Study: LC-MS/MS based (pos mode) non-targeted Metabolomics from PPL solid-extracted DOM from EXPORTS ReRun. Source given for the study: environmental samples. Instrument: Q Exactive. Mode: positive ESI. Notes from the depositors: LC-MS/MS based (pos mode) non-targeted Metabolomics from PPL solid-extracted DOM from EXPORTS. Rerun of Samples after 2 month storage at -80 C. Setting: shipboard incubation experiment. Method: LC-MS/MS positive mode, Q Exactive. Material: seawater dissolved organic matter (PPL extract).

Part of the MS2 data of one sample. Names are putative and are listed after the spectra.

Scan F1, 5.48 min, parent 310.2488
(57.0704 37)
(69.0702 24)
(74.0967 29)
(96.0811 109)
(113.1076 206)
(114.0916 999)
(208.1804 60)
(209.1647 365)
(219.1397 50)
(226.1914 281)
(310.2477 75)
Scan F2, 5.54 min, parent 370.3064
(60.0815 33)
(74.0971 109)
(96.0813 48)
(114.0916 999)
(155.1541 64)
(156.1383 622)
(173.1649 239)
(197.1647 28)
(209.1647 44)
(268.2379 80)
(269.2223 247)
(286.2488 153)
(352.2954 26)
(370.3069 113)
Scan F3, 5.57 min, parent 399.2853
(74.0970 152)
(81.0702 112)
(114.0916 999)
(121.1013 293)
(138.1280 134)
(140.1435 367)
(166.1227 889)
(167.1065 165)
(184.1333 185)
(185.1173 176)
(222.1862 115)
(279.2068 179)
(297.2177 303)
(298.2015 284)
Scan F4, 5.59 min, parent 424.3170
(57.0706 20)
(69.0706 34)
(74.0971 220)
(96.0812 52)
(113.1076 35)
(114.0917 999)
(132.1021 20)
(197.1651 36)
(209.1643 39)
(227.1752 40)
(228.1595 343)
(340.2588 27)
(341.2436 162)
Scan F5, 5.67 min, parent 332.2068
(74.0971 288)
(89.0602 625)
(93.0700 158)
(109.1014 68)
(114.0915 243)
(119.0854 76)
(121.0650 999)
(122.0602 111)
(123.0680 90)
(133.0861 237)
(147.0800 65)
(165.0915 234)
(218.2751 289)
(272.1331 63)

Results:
F1 (310.2488): C17H32N3O2+; most likely C17H31N3O2 as [M+H]+. No structure assigned.
F2 (370.3064): The ion is C20H40N3O3+. Likely class: Fatty Acyls.
F3 (399.2853): C21H39N2O5+; most likely C21H38N2O5 as [M+H]+. No structure assigned.
F4 (424.3170): Tentative composition C23H42N3O4+. Another ion of the same compound would help confirm this.
F5 (332.2068): Fragment formulas: 165.0915 C10H13O2+, 133.0861 C6H13O3+, 121.0650 C8H9O+, 119.0854 C9H11+, 93.0700 C7H9+, 89.0602 C4H9O2+. The ion is C16H30NO6+.
